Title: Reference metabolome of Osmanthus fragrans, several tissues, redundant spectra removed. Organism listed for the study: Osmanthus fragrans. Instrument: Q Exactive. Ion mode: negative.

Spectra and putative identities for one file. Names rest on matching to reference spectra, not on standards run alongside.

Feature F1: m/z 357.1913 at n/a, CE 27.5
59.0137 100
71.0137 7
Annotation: Ion C18H29O7-, likely [M-H]- of C18H30O7; structure open. (p = 0.97).
Fragment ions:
- 59.0137 C2H3O2-
- 71.0137 C3H3O2-

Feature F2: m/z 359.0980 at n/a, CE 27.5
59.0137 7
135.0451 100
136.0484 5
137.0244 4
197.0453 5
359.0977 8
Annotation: Ion C15H19O10-, likely [M-H]- of C15H20O10; structure open. Class: Organooxygen compounds. (p = 0.97).
Fragment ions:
- 59.0137 C2H3O2-
- 135.0451 C8H7O2-
- 137.0244 C7H5O3-
- 197.0453 C9H9O5-
- 359.0977 precursor

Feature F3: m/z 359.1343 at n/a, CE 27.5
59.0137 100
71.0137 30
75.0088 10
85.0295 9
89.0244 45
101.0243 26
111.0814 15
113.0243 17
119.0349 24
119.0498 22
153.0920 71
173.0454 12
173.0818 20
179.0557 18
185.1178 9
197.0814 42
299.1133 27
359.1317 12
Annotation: Ion formula C16H23O9-; adduct and structure open. (p = 0.98).
Fragment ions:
- 59.0137 C2H3O2-
- 71.0137 C3H3O2-
- 75.0088 C2H3O3-
- 85.0295 C4H5O2-
- 89.0244 C3H5O3-
- 101.0243 C4H5O3-
- 111.0814 C7H11O-
- 113.0243 C5H5O3-
- 119.0349 C4H7O4-
- 119.0498 C8H7O-
- 153.0920 C9H13O2-
- 173.0454 C7H9O5-
- 173.0818 C8H13O4-
- 179.0557 C6H11O6-
- 185.1178 C10H17O3-
- 197.0814 C10H13O4-
- 359.1317 precursor

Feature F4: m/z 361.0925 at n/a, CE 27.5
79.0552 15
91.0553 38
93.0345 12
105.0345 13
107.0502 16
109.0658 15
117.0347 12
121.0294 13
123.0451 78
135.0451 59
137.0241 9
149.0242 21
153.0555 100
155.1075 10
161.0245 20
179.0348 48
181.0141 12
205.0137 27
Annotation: Ion C18H17O8-, likely [M-H]- of C18H18O8; structure open. (p = 0.99).
Fragment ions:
- 79.0552 C6H7-
- 91.0553 C7H7-
- 93.0345 C6H5O-
- 105.0345 C7H5O-
- 107.0502 C7H7O-
- 109.0658 C7H9O-
- 117.0347 C8H5O-
- 121.0294 C7H5O2-
- 123.0451 C7H7O2-
- 135.0451 C8H7O2-
- 137.0241 C7H5O3-
- 149.0242 C8H5O3-
- 153.0555 C8H9O3-
- 161.0245 C9H5O3-
- 179.0348 C9H7O4-
- 181.0141 C8H5O5-

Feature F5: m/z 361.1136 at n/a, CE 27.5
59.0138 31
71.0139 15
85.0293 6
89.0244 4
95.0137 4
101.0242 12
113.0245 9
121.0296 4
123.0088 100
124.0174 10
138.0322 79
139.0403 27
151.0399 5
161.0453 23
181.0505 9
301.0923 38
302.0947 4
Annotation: Ion C15H21O10-, likely [M+CH3COO]- of C13H18O8; structure open. Class: Organooxygen compounds. (p = 0.99).
Fragment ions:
- 59.0138 C2H3O2-
- 71.0139 C3H3O2-
- 85.0293 C4H5O2-
- 89.0244 C3H5O3-
- 95.0137 C5H3O2-
- 101.0242 C4H5O3-
- 113.0245 C5H5O3-
- 121.0296 C7H5O2-
- 138.0322 C7H6O3-•
- 139.0403 C7H7O3-
- 151.0399 C8H7O3-
- 161.0453 C6H9O5-
- 181.0505 C9H9O4-

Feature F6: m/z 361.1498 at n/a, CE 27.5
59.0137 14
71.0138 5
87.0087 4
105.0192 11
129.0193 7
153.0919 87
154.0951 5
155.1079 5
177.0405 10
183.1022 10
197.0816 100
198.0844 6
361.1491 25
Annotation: Ion C16H25O9-, likely [M-H]- of C16H26O9; structure open. (p = 0.92).
Fragment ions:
- 59.0137 C2H3O2-
- 71.0138 C3H3O2-
- 87.0087 C3H3O3-
- 105.0192 C3H5O4-
- 129.0193 C5H5O4-
- 153.0919 C9H13O2-
- 155.1079 C9H15O2-
- 177.0405 C6H9O6-
- 183.1022 C10H15O3-
- 197.0816 C10H13O4-
- 361.1491 precursor

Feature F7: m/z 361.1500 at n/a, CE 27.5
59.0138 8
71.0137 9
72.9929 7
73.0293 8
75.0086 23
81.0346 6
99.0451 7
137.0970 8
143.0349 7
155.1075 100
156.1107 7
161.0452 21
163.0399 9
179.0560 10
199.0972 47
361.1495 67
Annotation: Ion formula C16H25O9-; adduct and structure open. (p = 1.00).
Fragment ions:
- 59.0138 C2H3O2-
- 71.0137 C3H3O2-
- 72.9929 C2HO3-
- 73.0293 C3H5O2-
- 75.0086 C2H3O3-
- 81.0346 C5H5O-
- 99.0451 C5H7O2-
- 137.0970 C9H13O-
- 143.0349 C6H7O4-
- 155.1075 C9H15O2-
- 161.0452 C6H9O5-
- 163.0399 C9H7O3-
- 179.0560 C6H11O6-
- 199.0972 C10H15O4-
- 361.1495 precursor

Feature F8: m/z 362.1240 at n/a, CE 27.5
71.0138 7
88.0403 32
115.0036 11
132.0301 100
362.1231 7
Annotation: Ion C18H20NO7-, likely [M-H]- of C18H21NO7; structure open. Class: Carboxylic acids and derivatives. (p = 0.90).
Fragment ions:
- 71.0138 C3H3O2-
- 88.0403 C3H6NO2-
- 115.0036 C4H3O4-
- 132.0301 C4H6NO4-
- 362.1231 precursor
Ranked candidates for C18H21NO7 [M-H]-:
- CC(C=CC(=O)O)=CC=CC=C(C)C=CC(=O)NC(CC(=O)O)C(=O)O (in silico), p=0.19
- something else, p=0.81

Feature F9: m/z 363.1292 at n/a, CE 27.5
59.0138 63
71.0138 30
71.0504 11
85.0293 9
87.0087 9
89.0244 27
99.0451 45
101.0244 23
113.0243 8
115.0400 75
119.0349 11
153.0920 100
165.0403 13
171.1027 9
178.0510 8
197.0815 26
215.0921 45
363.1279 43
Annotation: Ion C15H23O10-, likely [M-H]- of C15H24O10; structure open. (p = 0.94).
Fragment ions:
- 59.0138 C2H3O2-
- 71.0138 C3H3O2-
- 71.0504 C4H7O-
- 85.0293 C4H5O2-
- 87.0087 C3H3O3-
- 89.0244 C3H5O3-
- 99.0451 C5H7O2-
- 101.0244 C4H5O3-
- 113.0243 C5H5O3-
- 115.0400 C5H7O3-
- 119.0349 C4H7O4-
- 153.0920 C9H13O2-
- 165.0403 C5H9O6-
- 171.1027 C9H15O3-
- 197.0815 C10H13O4-
- 215.0921 C10H15O5-
- 363.1279 precursor

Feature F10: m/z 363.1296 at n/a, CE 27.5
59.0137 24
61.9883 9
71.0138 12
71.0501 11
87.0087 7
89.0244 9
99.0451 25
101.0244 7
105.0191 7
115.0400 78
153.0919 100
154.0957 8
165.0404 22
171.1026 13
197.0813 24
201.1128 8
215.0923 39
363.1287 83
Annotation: Ion formula C15H23O10-; adduct and structure open. (p = 0.94).
Fragment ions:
- 59.0137 C2H3O2-
- 71.0138 C3H3O2-
- 71.0501 C4H7O-
- 87.0087 C3H3O3-
- 89.0244 C3H5O3-
- 99.0451 C5H7O2-
- 101.0244 C4H5O3-
- 105.0191 C3H5O4-
- 115.0400 C5H7O3-
- 153.0919 C9H13O2-
- 165.0404 C5H9O6-
- 171.1026 C9H15O3-
- 201.1128 C10H17O4-
- 215.0923 C10H15O5-
- 363.1287 precursor

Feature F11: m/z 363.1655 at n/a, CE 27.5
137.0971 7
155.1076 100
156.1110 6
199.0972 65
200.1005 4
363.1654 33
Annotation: Ion C16H27O9-, likely [M-H]- of C16H28O9; structure open. (p = 0.98).
Fragment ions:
- 137.0971 C9H13O-
- 155.1076 C9H15O2-
- 199.0972 C10H15O4-
- 363.1654 precursor

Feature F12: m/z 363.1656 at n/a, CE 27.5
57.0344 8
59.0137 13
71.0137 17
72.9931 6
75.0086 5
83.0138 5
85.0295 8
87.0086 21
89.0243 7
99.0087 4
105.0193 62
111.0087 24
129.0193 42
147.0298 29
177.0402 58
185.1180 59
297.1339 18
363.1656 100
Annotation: Ion formula C16H27O9-; adduct and structure open. (p = 0.97).
Fragment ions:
- 57.0344 C3H5O-
- 59.0137 C2H3O2-
- 71.0137 C3H3O2-
- 72.9931 C2HO3-
- 75.0086 C2H3O3-
- 83.0138 C4H3O2-
- 85.0295 C4H5O2-
- 87.0086 C3H3O3-
- 89.0243 C3H5O3-
- 99.0087 C4H3O3-
- 105.0193 C3H5O4-
- 111.0087 C5H3O3-
- 129.0193 C5H5O4-
- 147.0298 C5H7O5-
- 177.0402 C6H9O6-
- 185.1180 C10H17O3-
- 363.1656 precursor

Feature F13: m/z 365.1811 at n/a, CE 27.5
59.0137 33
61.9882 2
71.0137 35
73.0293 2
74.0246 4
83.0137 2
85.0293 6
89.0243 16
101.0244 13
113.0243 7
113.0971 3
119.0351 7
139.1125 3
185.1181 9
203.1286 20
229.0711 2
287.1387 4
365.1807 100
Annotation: Ion C16H29O9-, likely [M-H]- of C16H30O9; structure open. (p = 0.94).
Fragment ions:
- 59.0137 C2H3O2-
- 71.0137 C3H3O2-
- 73.0293 C3H5O2-
- 83.0137 C4H3O2-
- 85.0293 C4H5O2-
- 89.0243 C3H5O3-
- 101.0244 C4H5O3-
- 113.0243 C5H5O3-
- 113.0971 C7H13O-
- 119.0351 C4H7O4-
- 139.1125 C9H15O-
- 185.1181 C10H17O3-
- 203.1286 C10H19O4-
- 365.1807 precursor

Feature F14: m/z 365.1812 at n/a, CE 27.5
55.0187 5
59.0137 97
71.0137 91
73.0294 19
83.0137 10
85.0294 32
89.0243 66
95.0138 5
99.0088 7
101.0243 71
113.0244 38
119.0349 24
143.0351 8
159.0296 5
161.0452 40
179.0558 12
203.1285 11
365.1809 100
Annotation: Ion C16H29O9-, likely [M-H]- of C16H30O9; structure open. Class: Fatty Acyls. (p = 0.95).
Fragment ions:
- 55.0187 C3H3O-
- 59.0137 C2H3O2-
- 71.0137 C3H3O2-
- 73.0294 C3H5O2-
- 83.0137 C4H3O2-
- 85.0294 C4H5O2-
- 89.0243 C3H5O3-
- 95.0138 C5H3O2-
- 99.0088 C4H3O3-
- 101.0243 C4H5O3-
- 113.0244 C5H5O3-
- 119.0349 C4H7O4-
- 143.0351 C6H7O4-
- 159.0296 C6H7O5-
- 161.0452 C6H9O5-
- 179.0558 C6H11O6-
- 203.1285 C10H19O4-
- 365.1809 precursor

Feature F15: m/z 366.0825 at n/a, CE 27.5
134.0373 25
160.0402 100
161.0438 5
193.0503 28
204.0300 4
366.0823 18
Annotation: Ion C16H16NO9-, likely [M-H]- of C16H17NO9; structure open. (p = 0.95).
Fragment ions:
- 134.0373 C8H6O2-•
- 160.0402 C9H6NO2-
- 193.0503 C10H9O4-
- 204.0300 C10H6NO4-
- 366.0823 precursor
Ranked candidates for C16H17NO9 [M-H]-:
- Xanthurenate-8-O-glucoside, O=C(O)c1cc(O)c2cccc(OC3OC(CO)C(O)C(O)C3O)c2n1, p=0.35
- Zeanoside B, O=C(O)c1cc(=O)[nH]c2c(OC3OC(CO)C(O)C(O)C3O)cccc12, p=0.16
- O=C(O)c1cc(OC2OC(CO)C(O)C(O)C2O)nc2c(O)cccc12 (in silico), p=0.03
- something else, p=0.46

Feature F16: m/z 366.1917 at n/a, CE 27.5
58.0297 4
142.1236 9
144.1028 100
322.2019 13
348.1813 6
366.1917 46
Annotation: Tentative composition C19H28NO6-. (p = 0.59).
Fragment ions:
- 58.0297 C2H4NO-
- 142.1236 C8H16NO-
- 144.1028 C7H14NO2-
- 366.1917 precursor

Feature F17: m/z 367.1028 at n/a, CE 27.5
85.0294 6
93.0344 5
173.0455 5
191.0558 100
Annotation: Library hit: 3-O-Feruloylquinic acid; C17H20O9; [M-H]-; COc1cc(C=CC(=O)OC2CC(O)(C(=O)O)CC(O)C2O)ccc1O. Could also be 4-Feruloylquinic acid (COc1cc(C=CC(=O)OC2C(O)CC(O)(C(=O)O)CC2O)ccc1O). Belongs to Organooxygen compounds.
Fragment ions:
- 85.0294 C4H5O2-
- 93.0344 C6H5O-
- 173.0455 C7H9O5-
- 191.0558 C7H11O6-

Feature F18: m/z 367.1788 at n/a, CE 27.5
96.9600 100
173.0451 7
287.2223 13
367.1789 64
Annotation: Ion C16H31O7S-, likely [M-H]- of C16H32O7S; structure open. (p = 0.98).
Fragment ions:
- 96.9600 HO4S-
- 173.0451 C7H9O5-
- 367.1789 precursor

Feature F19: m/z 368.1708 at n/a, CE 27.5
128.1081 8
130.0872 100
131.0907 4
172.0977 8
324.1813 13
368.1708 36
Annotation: Ion C18H26NO7-, likely [M-H]- of C18H27NO7; structure open. Class: Carboxylic acids and derivatives. (p = 0.99).
Fragment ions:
- 128.1081 C7H14NO-
- 130.0872 C6H12NO2-
- 172.0977 C8H14NO3-
- 368.1708 precursor

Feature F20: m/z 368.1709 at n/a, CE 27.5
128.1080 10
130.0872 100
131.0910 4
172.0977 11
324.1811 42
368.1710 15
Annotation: Ion C18H26NO7-, likely [M-H]- of C18H27NO7; structure open. Class: Carboxylic acids and derivatives. (p = 0.99).
Fragment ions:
- 128.1080 C7H14NO-
- 130.0872 C6H12NO2-
- 172.0977 C8H14NO3-
- 368.1710 precursor

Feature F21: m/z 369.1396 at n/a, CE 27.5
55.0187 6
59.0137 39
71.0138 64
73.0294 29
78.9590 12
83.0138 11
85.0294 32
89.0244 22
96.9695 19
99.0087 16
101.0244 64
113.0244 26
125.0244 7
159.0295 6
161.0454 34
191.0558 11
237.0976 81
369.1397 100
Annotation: Ion C14H25O11-, likely [M-H]- of C14H26O11; structure open. (p = 0.98).
Fragment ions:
- 55.0187 C3H3O-
- 59.0137 C2H3O2-
- 71.0138 C3H3O2-
- 73.0294 C3H5O2-
- 83.0138 C4H3O2-
- 85.0294 C4H5O2-
- 89.0244 C3H5O3-
- 99.0087 C4H3O3-
- 101.0244 C4H5O3-
- 113.0244 C5H5O3-
- 125.0244 C6H5O3-
- 159.0295 C6H7O5-
- 161.0454 C6H9O5-
- 191.0558 C7H11O6-
- 237.0976 C9H17O7-
- 369.1397 precursor

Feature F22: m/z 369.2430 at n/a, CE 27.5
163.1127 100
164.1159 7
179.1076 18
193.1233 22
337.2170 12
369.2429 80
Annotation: Ion C24H33O3-, likely [M-H]- of C24H34O3; structure open. Class: Benzene and substituted derivatives. (p = 0.99).
Fragment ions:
- 163.1127 C11H15O-
- 179.1076 C11H15O2-
- 193.1233 C12H17O2-
- 337.2170 C23H29O2- (loss of CH4O)
- 369.2429 precursor

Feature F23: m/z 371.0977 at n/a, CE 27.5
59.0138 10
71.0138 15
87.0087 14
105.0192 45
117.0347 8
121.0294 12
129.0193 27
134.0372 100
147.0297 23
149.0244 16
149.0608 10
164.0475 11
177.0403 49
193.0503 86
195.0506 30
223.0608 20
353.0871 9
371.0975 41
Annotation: Ion formula C16H19O10-; adduct and structure open. (p = 1.00).
Fragment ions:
- 59.0138 C2H3O2-
- 71.0138 C3H3O2-
- 87.0087 C3H3O3-
- 105.0192 C3H5O4-
- 117.0347 C8H5O-
- 121.0294 C7H5O2-
- 129.0193 C5H5O4-
- 134.0372 C8H6O2-•
- 147.0297 C5H7O5-
- 149.0244 C8H5O3-
- 149.0608 C9H9O2-
- 164.0475 C9H8O3-•
- 177.0403 C6H9O6-
- 193.0503 C10H9O4-
- 195.0506 C6H11O7-
- 223.0608 C11H11O5-
- 371.0975 precursor

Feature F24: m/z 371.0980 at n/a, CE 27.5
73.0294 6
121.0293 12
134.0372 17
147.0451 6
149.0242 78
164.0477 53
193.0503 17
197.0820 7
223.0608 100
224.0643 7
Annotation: Ion C16H19O10-, likely [M-H]- of C16H20O10; structure open. (p = 0.97).
Fragment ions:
- 73.0294 C3H5O2-
- 121.0293 C7H5O2-
- 134.0372 C8H6O2-•
- 147.0451 C9H7O2-
- 149.0242 C8H5O3-
- 164.0477 C9H8O3-•
- 193.0503 C10H9O4-
- 197.0820 C10H13O4-
- 223.0608 C11H11O5-

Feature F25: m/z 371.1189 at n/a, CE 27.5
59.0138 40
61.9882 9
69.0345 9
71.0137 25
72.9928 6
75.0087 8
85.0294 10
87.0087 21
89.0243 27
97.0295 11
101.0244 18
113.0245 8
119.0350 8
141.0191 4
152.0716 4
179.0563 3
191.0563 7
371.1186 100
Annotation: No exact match. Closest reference: Lactobionic acid, O=C(O)C(O)C(O)C(OC1OC(CO)C(O)C(O)C1O)C(O)CO ([M-H]- 357.1038), shifted by +14.0157 (+CH2). So [M-H]- of C13H24O12. Treat the relationship as a lead only.
Fragment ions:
- 59.0138 C2H3O2-
- 69.0345 C4H5O-
- 71.0137 C3H3O2-
- 72.9928 C2HO3-
- 75.0087 C2H3O3-
- 85.0294 C4H5O2-
- 87.0087 C3H3O3-
- 89.0243 C3H5O3-
- 97.0295 C5H5O2-
- 101.0244 C4H5O3-
- 113.0245 C5H5O3-
- 119.0350 C4H7O4-
- 141.0191 C6H5O4-
- 179.0563 C6H11O6-
- 191.0563 C7H11O6-
- 371.1186 precursor

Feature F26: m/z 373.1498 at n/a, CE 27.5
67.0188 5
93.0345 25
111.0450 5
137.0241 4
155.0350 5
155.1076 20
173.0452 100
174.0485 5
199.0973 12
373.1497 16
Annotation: Ion C17H25O9-, likely [M-H]- of C17H26O9; structure open. Class: Organooxygen compounds. (p = 0.99).
Fragment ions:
- 67.0188 C4H3O-
- 93.0345 C6H5O-
- 111.0450 C6H7O2-
- 137.0241 C7H5O3-
- 155.0350 C7H7O4-
- 155.1076 C9H15O2-
- 173.0452 C7H9O5-
- 199.0973 C10H15O4-
- 373.1497 precursor

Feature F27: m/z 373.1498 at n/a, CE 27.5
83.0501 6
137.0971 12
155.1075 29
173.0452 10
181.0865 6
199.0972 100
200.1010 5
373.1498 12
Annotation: Ion C17H25O9-, likely [M-H]- of C17H26O9; structure open. Class: Organooxygen compounds. (p = 0.98).
Fragment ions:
- 83.0501 C5H7O-
- 137.0971 C9H13O-
- 155.1075 C9H15O2-
- 173.0452 C7H9O5-
- 181.0865 C10H13O3-
- 199.0972 C10H15O4-
- 373.1498 precursor

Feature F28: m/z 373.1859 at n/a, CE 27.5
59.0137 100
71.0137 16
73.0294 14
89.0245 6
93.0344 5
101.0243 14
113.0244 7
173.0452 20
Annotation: Ion C18H29O8-, likely [M-H]- of C18H30O8; structure open. (p = 0.79).
Fragment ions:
- 59.0137 C2H3O2-
- 71.0137 C3H3O2-
- 73.0294 C3H5O2-
- 89.0245 C3H5O3-
- 93.0344 C6H5O-
- 101.0243 C4H5O3-
- 113.0244 C5H5O3-
- 173.0452 C7H9O5-

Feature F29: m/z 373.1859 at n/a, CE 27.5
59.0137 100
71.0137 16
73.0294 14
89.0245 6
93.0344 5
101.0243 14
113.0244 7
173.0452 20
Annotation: Ion C18H29O8-, likely [M-H]- of C18H30O8; structure open. (p = 0.79).
Fragment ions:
- 59.0137 C2H3O2-
- 71.0137 C3H3O2-
- 73.0294 C3H5O2-
- 89.0245 C3H5O3-
- 93.0344 C6H5O-
- 101.0243 C4H5O3-
- 113.0244 C5H5O3-
- 173.0452 C7H9O5-
